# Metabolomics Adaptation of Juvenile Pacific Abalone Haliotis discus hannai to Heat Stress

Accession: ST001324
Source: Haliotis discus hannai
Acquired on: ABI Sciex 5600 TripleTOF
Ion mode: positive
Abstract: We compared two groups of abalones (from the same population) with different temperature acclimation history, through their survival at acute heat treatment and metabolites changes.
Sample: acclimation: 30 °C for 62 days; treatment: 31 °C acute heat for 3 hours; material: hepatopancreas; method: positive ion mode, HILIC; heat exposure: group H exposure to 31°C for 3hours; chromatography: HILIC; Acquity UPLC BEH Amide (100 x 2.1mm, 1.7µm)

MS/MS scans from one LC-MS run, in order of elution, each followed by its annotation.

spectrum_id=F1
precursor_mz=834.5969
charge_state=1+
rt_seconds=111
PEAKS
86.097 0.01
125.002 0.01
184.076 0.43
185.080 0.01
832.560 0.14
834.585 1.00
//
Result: [M+H]+ of PC 40:6, C48H84NO8P (rule-based lipid annotation).

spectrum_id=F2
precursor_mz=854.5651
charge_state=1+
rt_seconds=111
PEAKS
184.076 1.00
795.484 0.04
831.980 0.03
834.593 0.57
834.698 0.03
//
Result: The ion is C48H82NNaO8P+. This ion alone may not settle the call.

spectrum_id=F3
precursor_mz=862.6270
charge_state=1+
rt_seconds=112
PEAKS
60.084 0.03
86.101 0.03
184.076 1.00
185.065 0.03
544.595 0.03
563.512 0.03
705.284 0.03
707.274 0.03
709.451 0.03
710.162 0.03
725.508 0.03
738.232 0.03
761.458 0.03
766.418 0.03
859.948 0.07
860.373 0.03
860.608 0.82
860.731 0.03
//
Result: Fragments are those of a phosphatidylcholine. Mass fits PC 42:6, C50H88NO8P, as [M+H]+.

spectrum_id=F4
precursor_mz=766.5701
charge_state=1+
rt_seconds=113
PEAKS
86.102 0.02
176.043 0.04
184.074 1.00 "C5H15NO4P+"
359.269 0.13
361.272 0.06
378.273 0.04
387.255 0.02
392.287 0.04
406.171 0.02
460.864 0.02
482.238 0.02
551.246 0.02
597.174 0.06
609.535 0.04
613.235 0.04
625.507 0.04
750.550 0.06 "C43H77NO7P+ (loss of CH4)"
766.562 0.82
//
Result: ether phosphatidylcholine; PC O-36:5; C44H80NO7P; [M+H]+. Sum composition; the individual chains are not resolved.

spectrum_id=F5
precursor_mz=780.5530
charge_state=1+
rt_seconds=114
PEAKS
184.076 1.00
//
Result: C44H79NO8P+; most likely C44H78NO8P as [M+H]+. No structure assigned. Class: Glycerophospholipids.

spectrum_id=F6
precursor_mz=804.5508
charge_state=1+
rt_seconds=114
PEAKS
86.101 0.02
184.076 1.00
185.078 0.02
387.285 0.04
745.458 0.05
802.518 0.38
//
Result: Level 3: PC 38:7 | C46H78NO8P | [M+H]+.

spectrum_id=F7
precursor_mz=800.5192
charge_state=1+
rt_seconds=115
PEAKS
184.074 1.00 "C5H15NO4P+"
361.269 0.03
392.287 0.02
611.531 0.02
752.507 0.04
800.509 0.99
//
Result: [M+H]+ of PC 38:9, C46H74NO8P (rule-based lipid annotation).

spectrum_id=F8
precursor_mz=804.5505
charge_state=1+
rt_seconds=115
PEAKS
184.074 0.51 "C5H15NO4P+"
185.076 0.02
387.296 0.01
745.461 0.02
802.518 0.18
804.542 1.00
//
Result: PC 38:7, C46H78NO8P, [M+H]+; phosphatidylcholine by its class-specific fragments.
